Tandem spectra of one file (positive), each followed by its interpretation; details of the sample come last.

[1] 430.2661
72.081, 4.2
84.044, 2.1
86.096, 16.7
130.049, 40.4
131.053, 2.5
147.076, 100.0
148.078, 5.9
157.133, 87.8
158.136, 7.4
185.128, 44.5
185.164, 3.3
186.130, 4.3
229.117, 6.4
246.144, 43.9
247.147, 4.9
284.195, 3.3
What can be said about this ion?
C19H36N5O6+; most likely C19H35N5O6 as [M+H]+. No structure assigned. Likely class: Polypeptides. Retention time: 1.2 min.
Candidates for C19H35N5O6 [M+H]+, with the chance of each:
- CCC(C)C(NC(=O)C(C)N)C(=O)NC(C(=O)NC(CCC(N)=O)C(=O)O)C(C)C (in silico): 0.06
- CC(C)CC(NC(=O)C(C)N)C(=O)NC(C(=O)NC(CCC(N)=O)C(=O)O)C(C)C (in silico): 0.04
- not listed: 0.90
Peaks:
- 246.144: C10H20N3O4+
- 229.117: C10H17N2O4+
- 185.128: C9H17N2O2+
- 157.133: C8H17N2O+
- 147.076: C5H11N2O3+
- 130.049: C5H8NO3+
- 86.096: C5H12N+
- 72.081: C4H10N+

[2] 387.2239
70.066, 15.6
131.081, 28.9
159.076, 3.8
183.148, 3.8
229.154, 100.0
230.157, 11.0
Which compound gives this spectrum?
C17H31N4O6+; most likely C17H30N4O6 as [M+H]+. No structure assigned. Likely class: Polypeptides. Retention time: 1.7 min.
Candidates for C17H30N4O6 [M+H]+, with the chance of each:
- CC(C)CC(NC(=O)C1CCCN1C(=O)C(C)NC(=O)C(N)CO)C(=O)O (in silico): 0.05
- CCC(C)C(NC(=O)C1CCCN1C(=O)C(C)NC(=O)C(N)CO)C(=O)O (in silico): 0.05
- not listed: 0.90
Peaks:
- 229.154: C11H21N2O3+
- 131.081: C5H11N2O2+
- 70.066: C4H8N+

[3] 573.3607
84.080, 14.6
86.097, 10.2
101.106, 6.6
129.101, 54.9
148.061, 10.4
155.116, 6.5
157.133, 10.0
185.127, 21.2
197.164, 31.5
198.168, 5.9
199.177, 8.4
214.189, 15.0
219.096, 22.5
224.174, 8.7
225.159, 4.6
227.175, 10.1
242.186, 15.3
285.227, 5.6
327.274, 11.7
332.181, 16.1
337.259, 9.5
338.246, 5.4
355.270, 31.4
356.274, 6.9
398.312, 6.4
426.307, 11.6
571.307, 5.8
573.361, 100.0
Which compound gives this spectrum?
C26H49N6O8+; most likely C26H48N6O8 as [M+H]+. No structure assigned. Retention time: 1.4 min.
Peaks:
- 573.361: precursor
- 338.246: C23H32NO+
- 332.181: C14H26N3O6+
- 327.274: C17H35N4O2+
- 285.227: C14H29N4O2+
- 227.175: C12H23N2O2+
- 225.159: C12H21N2O2+
- 224.174: C12H22N3O+
- 197.164: C11H21N2O+
- 185.127: C9H17N2O2+
- 157.133: C8H17N2O+
- 155.116: C8H15N2O+
- 101.106: C5H13N2+
- 86.097: C5H12N+
- 84.080: C5H10N+

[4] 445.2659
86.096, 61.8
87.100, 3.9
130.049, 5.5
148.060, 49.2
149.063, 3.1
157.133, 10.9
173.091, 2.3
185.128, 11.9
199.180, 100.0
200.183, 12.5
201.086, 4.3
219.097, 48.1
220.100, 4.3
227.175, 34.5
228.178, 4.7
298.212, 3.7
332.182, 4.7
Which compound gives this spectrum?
C20H37N4O7+; most likely C20H36N4O7 as [M+H]+. No structure assigned. Retention time: 1.7 min.
Peaks:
- 227.175: C12H23N2O2+
- 219.097: C8H15N2O5+
- 201.086: C8H13N2O4+
- 199.180: C11H23N2O+
- 185.128: C9H17N2O2+
- 157.133: C8H17N2O+
- 148.060: C5H10NO4+
- 130.049: C5H8NO3+
- 86.096: C5H12N+

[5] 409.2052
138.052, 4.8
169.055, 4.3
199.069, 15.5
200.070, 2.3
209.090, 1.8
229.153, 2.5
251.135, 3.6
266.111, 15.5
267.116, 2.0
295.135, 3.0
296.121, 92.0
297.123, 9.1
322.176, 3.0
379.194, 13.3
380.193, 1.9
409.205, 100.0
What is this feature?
C17H30N4NaO6+; most likely C17H30N4O6 as [M+Na]+. No structure assigned. Likely class: Polypeptides. Retention time: 1.8 min.
Candidates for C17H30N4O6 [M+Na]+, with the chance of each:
- CC(C)CC(NC(=O)C1CCCN1C(=O)C(C)NC(=O)C(N)CO)C(=O)O (in silico): 0.11
- CCC(C)C(NC(=O)C1CCCN1C(=O)C(C)NC(=O)C(N)CO)C(=O)O (in silico): 0.10
- not listed: 0.79
Peaks:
- 409.205: precursor
- 379.194: C16H28N4NaO5+ loss of CH2O
- 199.069: C6H12N2NaO4+
- 138.052: C5H9NNaO2+

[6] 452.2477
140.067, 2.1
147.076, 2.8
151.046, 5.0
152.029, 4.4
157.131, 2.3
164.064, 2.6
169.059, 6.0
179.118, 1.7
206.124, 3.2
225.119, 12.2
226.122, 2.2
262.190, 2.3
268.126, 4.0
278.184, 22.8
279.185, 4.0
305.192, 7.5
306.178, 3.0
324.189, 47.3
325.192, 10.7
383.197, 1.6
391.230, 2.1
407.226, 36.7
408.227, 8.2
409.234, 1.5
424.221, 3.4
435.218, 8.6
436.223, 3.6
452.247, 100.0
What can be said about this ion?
C19H35N5NaO6+; most likely C19H35N5O6 as [M+Na]+. No structure assigned. Retention time: 1.2 min.
Peaks:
- 452.247: precursor
- 435.218: C19H32N4NaO6+ loss of NH3
- 407.226: C18H32N4NaO5+ loss of CH3NO
- 391.230: C18H32N4NaO4+ loss of CH3NO2
- 305.192: C14H26N4NaO2+
- 262.190: C15H24N3O+
- 147.076: C5H11N2O3+

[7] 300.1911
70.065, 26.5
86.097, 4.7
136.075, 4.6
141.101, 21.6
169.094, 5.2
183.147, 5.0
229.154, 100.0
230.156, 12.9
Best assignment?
C14H26N3O4+; most likely C14H25N3O4 as [M+H]+. No structure assigned. Retention time: 1.4 min.
Candidates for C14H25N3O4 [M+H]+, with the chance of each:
- Ala-Pro-Ile, CCC(C)C(NC(=O)C1CCCN1C(=O)C(C)N)C(=O)O: 0.48
- Ala-Pro-Leu, CC(C)CC(NC(=O)C1CCCN1C(=O)C(C)N)C(=O)O: 0.12
- not listed: 0.40
Peaks:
- 229.154: C11H21N2O3+ loss of C3H5NO
- 183.147: C10H19N2O+
- 141.101: C7H13N2O+
- 136.075: C8H10NO+
- 86.097: C5H12N+
- 70.065: C4H8N+

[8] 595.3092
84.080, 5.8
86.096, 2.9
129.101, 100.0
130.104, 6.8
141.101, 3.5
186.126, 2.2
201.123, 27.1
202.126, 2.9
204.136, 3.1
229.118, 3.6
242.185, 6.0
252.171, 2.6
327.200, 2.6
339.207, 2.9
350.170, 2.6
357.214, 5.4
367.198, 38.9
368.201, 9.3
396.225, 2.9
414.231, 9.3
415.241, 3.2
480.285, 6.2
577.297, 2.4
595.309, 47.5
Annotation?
C27H43N6O9+; most likely C27H42N6O9 as [M+H]+. No structure assigned. Likely class: Polypeptides. Retention time: 2.1 min.
Peaks:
- 595.309: precursor
- 414.231: C18H32N5O6+
- 242.185: C12H24N3O2+
- 201.123: C9H17N2O3+
- 84.080: C5H10N+

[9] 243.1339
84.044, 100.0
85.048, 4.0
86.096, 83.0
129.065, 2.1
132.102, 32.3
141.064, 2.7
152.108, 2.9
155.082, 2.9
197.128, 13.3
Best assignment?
Level 3: related to the [M+H]+ ion of Pyroglutamylvaline, CC(C)C(NC(=O)C1CCC(=O)N1)C(=O)O, with +CH2 (+14.0157 Da). Likely C11H18N2O4, observed as [M+H]+. Suggests one more CH2 (methylated form or homolog). The scaffold is a hypothesis. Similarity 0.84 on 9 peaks. Retention time: 2.6 min.
Peaks:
- 197.128: C10H17N2O2+ loss of CH2O2
- 132.102: C6H14NO2+
- 129.065: C5H9N2O2+
- 86.096: C5H12N+
- 84.044: C4H6NO+

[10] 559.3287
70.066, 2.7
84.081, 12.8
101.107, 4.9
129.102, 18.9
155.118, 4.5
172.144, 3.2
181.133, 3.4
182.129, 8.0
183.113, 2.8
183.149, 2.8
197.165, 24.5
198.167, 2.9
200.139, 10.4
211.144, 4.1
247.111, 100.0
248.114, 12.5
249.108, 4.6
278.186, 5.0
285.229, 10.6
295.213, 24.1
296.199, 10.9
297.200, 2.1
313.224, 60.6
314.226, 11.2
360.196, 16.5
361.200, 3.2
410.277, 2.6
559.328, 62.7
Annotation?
C25H47N6O6S+; most likely C25H46N6O6S as [M+H]+. No structure assigned. Likely class: Polypeptides. Retention time: 2.6 min.
Candidates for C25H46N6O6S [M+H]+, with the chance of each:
- CSCCC(NC(=O)C1CCCN1C(=O)C(CC(C)C)NC(=O)C(CCCCN)NC(=O)C(C)N)C(=O)O (in silico): 0.04
- CSCCC(NC(=O)C1CCCN1C(=O)C(CC(C)C)NC(=O)C(C)NC(=O)C(N)CCCCN)C(=O)O (in silico): 0.04
- CCC(C)C(NC(=O)C(C)NC(=O)C(N)CCCCN)C(=O)N1CCCC1C(=O)NC(CCSC)C(=O)O (in silico): 0.03
- not listed: 0.89
Peaks:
- 559.328: precursor
- 278.186: C15H24N3O2+
- 211.144: C11H19N2O2+
- 200.139: C9H18N3O2+
- 197.165: C11H21N2O+
- 155.118: C8H15N2O+
- 101.107: C5H13N2+
- 84.081: C5H10N+

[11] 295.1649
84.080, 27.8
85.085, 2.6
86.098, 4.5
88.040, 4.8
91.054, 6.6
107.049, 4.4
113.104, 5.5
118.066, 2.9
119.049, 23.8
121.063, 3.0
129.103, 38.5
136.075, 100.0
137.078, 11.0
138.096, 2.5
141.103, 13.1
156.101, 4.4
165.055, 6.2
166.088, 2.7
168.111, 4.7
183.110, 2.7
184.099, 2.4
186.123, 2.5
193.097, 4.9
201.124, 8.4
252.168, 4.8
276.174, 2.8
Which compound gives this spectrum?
C15H23N2O4+; most likely C15H22N2O4 as [M+H]+. No structure assigned. Likely class: Carboxylic acids and derivatives. Retention time: 2.1 min.
Candidates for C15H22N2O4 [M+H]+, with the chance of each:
- H-Leu-Tyr-OH, CC(C)CC(N)C(=O)NC(Cc1ccc(O)cc1)C(=O)O: 0.08
- H-Tyr-Leu-OH, CC(C)CC(NC(=O)C(N)Cc1ccc(O)cc1)C(=O)O: 0.05
- H-Tyr-Ile-OH, CCC(C)C(NC(=O)C(N)Cc1ccc(O)cc1)C(=O)O: 0.05
- CCC(C)NCC(=O)NC(Cc1ccc(O)cc1)C(=O)O: 0.03
- not listed: 0.79
Peaks:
- 201.124: C9H17N2O3+ loss of C6H6O
- 193.097: C10H13N2O2+
- 165.055: C9H9O3+
- 156.101: C8H14NO2+
- 136.075: C8H10NO+
- 119.049: C8H7O+
- 107.049: C7H7O+
- 91.054: C7H7+
- 88.040: C3H6NO2+
- 84.080: C5H10N+

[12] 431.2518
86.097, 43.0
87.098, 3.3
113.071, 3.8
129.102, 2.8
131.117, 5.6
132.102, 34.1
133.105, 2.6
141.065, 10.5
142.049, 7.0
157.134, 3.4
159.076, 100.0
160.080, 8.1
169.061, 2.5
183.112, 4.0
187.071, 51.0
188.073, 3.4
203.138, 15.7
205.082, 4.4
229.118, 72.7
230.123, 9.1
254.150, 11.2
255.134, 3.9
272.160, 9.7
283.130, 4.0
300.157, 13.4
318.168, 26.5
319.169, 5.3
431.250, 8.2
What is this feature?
C19H35N4O7+; most likely C19H34N4O7 as [M+H]+. No structure assigned. Retention time: 2.7 min.
Peaks:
- 431.250: precursor
- 318.168: C18H24NO4+
- 300.157: C18H22NO3+
- 229.118: C10H17N2O4+
- 205.082: C7H13N2O5+
- 203.138: C9H19N2O3+
- 187.071: C7H11N2O4+
- 159.076: C6H11N2O3+
- 142.049: C6H8NO3+
- 141.065: C6H9N2O2+
- 132.102: C6H14NO2+
- 131.117: C6H15N2O+
- 86.097: C5H12N+

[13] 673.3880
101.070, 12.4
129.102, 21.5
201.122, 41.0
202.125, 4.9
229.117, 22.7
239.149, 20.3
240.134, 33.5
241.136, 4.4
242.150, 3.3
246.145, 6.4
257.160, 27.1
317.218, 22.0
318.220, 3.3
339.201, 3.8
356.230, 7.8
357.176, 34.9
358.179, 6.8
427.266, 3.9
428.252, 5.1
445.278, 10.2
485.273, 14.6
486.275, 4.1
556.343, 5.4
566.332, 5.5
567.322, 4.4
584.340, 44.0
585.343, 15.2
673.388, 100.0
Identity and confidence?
C29H53N8O10+; most likely C29H52N8O10 as [M+H]+. No structure assigned. Likely class: Carboxylic acids and derivatives. Retention time: 1.3 min.
Peaks:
- 673.388: precursor
- 567.322: C25H43N8O7+
- 556.343: C25H46N7O7+
- 356.230: C21H30N3O2+
- 257.160: C11H21N4O3+
- 201.122: C9H17N2O3+
- 101.070: C4H9N2O+

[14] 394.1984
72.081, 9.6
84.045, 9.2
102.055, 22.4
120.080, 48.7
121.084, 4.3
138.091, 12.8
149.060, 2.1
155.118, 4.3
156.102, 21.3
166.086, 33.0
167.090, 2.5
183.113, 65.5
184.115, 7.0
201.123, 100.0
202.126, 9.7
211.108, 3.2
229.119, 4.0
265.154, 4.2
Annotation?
[M+H]+ of Glu-Val-Phe (C19H27N3O6); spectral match. CC(C)C(NC(=O)C(N)CCC(=O)O)C(=O)NC(Cc1ccccc1)C(=O)O. (Organic Polymers > Polypeptides). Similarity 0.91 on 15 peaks. Retention time: 2.8 min.
Peaks:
- 265.154: C14H21N2O3+
- 201.123: C9H17N2O3+
- 183.113: C9H15N2O2+
- 166.086: C9H12NO2+
- 156.102: C8H14NO2+
- 155.118: C8H15N2O+
- 138.091: C8H12NO+
- 120.080: C8H10N+ phenylalanine immonium
- 102.055: C4H8NO2+
- 84.045: C4H6NO+
- 72.081: C4H10N+ valine immonium

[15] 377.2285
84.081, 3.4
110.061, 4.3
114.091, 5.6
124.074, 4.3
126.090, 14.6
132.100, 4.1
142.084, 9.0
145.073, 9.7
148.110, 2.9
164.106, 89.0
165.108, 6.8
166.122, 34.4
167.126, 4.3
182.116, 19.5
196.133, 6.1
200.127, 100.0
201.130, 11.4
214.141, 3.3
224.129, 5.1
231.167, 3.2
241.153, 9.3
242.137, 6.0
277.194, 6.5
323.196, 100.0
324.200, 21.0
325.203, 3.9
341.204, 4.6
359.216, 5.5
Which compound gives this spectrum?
C17H33N2O7+; most likely C17H32N2O7 as [M+H]+. No structure assigned. Retention time: 2.4 min.
Peaks:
- 359.216: C17H31N2O6+ loss of H2O
- 341.204: C17H29N2O5+ loss of 2 H2O
- 323.196: C17H27N2O4+ loss of 3 H2O
- 242.137: C12H20NO4+
- 241.153: C12H21N2O3+
- 200.127: C10H18NO3+
- 196.133: C11H18NO2+
- 182.116: C10H16NO2+
- 166.122: C10H16NO+
- 164.106: C10H14NO+
- 126.090: C7H12NO+
- 114.091: C6H12NO+

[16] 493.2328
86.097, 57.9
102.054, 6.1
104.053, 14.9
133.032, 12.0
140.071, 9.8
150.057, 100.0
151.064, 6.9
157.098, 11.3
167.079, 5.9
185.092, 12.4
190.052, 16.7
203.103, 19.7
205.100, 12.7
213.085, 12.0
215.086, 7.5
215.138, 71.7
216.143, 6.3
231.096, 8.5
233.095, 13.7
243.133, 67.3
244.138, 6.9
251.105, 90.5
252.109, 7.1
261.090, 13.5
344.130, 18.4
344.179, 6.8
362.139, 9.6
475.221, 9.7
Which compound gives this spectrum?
C20H37N4O8S+; most likely C20H36N4O8S as [M+H]+. No structure assigned. Retention time: 2.3 min.
Candidates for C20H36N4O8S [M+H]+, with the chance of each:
- CCC(C)C(N)C(=O)NC(CCC(=O)O)C(=O)NC(C(=O)NC(CCSC)C(=O)O)C(C)O (in silico): 0.05
- CSCCC(NC(=O)C(NC(=O)C(CCC(=O)O)NC(=O)C(N)CC(C)C)C(C)O)C(=O)O (in silico): 0.05
- not listed: 0.90
Peaks:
- 475.221: C20H35N4O7S+ loss of H2O
- 362.139: C19H24NO4S+
- 344.130: C19H22NO3S+
- 243.133: C11H19N2O4+
- 231.096: C9H15N2O5+
- 215.138: C10H19N2O3+
- 213.085: C9H13N2O4+
- 203.103: C8H15N2O4+
- 190.052: C7H12NO3S+
- 185.092: C8H13N2O3+
- 150.057: C5H12NO2S+
- 133.032: C5H9O2S+
- 102.054: C4H8NO2+
- 86.097: C5H12N+

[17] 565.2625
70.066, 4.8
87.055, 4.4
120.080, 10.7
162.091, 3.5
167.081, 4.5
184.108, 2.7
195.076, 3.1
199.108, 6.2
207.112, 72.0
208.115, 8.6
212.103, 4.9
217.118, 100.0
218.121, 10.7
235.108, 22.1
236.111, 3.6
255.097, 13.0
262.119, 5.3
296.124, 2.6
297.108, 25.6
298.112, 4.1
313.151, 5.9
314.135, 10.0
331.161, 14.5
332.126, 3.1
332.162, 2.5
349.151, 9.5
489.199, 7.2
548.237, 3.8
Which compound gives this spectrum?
C25H37N6O9+; most likely C25H36N6O9 as [M+H]+. No structure assigned. Likely class: Polypeptides. Retention time: 2.5 min.
Candidates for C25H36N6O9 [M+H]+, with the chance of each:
- CC(O)C(NC(=O)C1CCCN1C(=O)C(CC(N)=O)NC(=O)C(Cc1ccccc1)NC(=O)C(N)CO)C(=O)O (in silico): 0.20
- not listed: 0.80
Peaks:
- 235.108: C12H15N2O3+
- 212.103: C9H14N3O3+
- 207.112: C11H15N2O2+
- 199.108: C9H15N2O3+
- 167.081: C8H11N2O2+
- 120.080: C8H10N+
- 87.055: C3H7N2O+
- 70.066: C4H8N+

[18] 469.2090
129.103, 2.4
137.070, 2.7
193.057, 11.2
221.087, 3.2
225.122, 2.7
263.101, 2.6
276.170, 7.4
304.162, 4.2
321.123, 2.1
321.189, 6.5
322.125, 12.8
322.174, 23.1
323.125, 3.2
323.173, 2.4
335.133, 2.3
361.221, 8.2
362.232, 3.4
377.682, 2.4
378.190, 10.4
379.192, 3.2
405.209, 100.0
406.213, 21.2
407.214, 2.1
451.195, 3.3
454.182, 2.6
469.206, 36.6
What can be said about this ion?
C19H34N4NaO6S+; most likely C19H34N4O6S as [M+Na]+. No structure assigned. Likely class: Polypeptides. Retention time: 1.5 min.
Peaks:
- 469.206: precursor
- 322.174: C16H24N3O4+
- 322.125: C14H21NNaO6+
- 193.057: C7H10N2NaO3+

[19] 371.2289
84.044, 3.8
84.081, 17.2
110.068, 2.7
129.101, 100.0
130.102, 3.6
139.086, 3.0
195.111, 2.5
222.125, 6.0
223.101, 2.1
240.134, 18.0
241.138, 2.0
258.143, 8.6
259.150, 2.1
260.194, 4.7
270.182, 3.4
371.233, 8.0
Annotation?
Composition C17H31N4O5+; not identified further. Retention time: 1.9 min.
Candidates, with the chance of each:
- Glu-Lys-Leu, CC(C)CC(NC(=O)C(CCCCN)NC(=O)C(N)CCC(=O)O)C(=O)O as [M+H-H2O]+: 0.06
- CC(C)CC(NC(=O)C(CCCCN)NC(=O)C1CCC(=O)N1)C(=O)O as [M+H]+ (in silico): 0.04
- Glu-Lys-Ile, CCC(C)C(NC(=O)C(CCCCN)NC(=O)C(N)CCC(=O)O)C(=O)O as [M+H-H2O]+: 0.04
- not listed: 0.86
Peaks:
- 258.143: C11H20N3O4+
- 84.081: C5H10N+

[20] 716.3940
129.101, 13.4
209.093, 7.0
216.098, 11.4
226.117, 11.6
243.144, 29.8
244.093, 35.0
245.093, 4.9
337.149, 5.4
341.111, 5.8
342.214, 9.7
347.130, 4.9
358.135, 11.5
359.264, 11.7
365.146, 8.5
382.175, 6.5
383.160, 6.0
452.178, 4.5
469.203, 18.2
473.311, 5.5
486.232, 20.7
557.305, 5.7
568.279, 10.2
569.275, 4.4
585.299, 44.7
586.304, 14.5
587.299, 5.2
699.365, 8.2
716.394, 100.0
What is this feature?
C30H54N9O11+; most likely C30H53N9O11 as [M+H]+. No structure assigned. Retention time: 1.5 min.
Peaks:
- 716.394: precursor
- 699.365: C30H51N8O11+ loss of NH3
- 587.299: C25H43N6O10+
- 569.275: C26H41N4O10+
- 568.279: C23H38N9O8+
- 486.232: C23H36NO10+
- 452.178: C19H26N5O8+
- 243.144: C10H19N4O3+
- 226.117: C10H16N3O3+
- 209.093: C13H11N3+•

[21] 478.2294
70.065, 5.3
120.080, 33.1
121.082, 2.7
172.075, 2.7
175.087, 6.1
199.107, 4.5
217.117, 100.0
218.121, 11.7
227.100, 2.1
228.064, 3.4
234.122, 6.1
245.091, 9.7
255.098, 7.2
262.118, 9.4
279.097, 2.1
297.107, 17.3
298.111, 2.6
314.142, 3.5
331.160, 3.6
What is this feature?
C22H32N5O7+; most likely C22H31N5O7 as [M+H]+. No structure assigned. Likely class: Polypeptides. Retention time: 1.7 min.
Candidates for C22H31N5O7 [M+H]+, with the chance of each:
- CC(O)C(NC(=O)C1CCCN1C(=O)C(CC(N)=O)NC(=O)C(N)Cc1ccccc1)C(=O)O (in silico): 0.20
- not listed: 0.80
Peaks:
- 297.107: C13H17N2O6+
- 262.118: C13H16N3O3+
- 255.098: C11H15N2O5+
- 245.091: C13H13N2O3+
- 234.122: C12H16N3O2+
- 217.117: C9H17N2O4+
- 199.107: C9H15N2O3+
- 175.087: C10H11N2O+
- 120.080: C8H10N+
- 70.065: C4H8N+

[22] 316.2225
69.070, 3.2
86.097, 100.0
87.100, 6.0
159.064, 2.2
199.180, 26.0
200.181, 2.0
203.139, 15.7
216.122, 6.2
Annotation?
C15H30N3O4+; most likely C15H29N3O4 as [M+H]+. No structure assigned. Likely class: Polypeptides. Retention time: 1.6 min.
Candidates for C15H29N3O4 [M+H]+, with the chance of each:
- Ile-Ile-Ala, CCC(C)C(N)C(=O)NC(C(=O)NC(C)C(=O)O)C(C)CC: 0.09
- Leu-Leu-Ala, CC(C)CC(N)C(=O)NC(CC(C)C)C(=O)NC(C)C(=O)O: 0.06
- Ile-Leu-Ala, CCC(C)C(N)C(=O)NC(CC(C)C)C(=O)NC(C)C(=O)O: 0.06
- Leu-Ile-Ala, CCC(C)C(NC(=O)C(N)CC(C)C)C(=O)NC(C)C(=O)O: 0.05
- not listed: 0.74
Peaks:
- 216.122: C10H18NO4+
- 203.139: C9H19N2O3+
- 199.180: C11H23N2O+
- 86.097: C5H12N+

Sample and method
Organism: Homo sapiens
Instrument: maXis
Preparation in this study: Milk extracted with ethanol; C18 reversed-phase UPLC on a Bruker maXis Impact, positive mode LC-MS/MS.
Study design: Human breast milk from mothers of late preterm infants was profiled by untargeted metabolomics.
Sample: material: breast milk; method: C18 RP-UPLC, positive mode, Bruker maXis Impact; extract: ethanol; clinical group: healthy
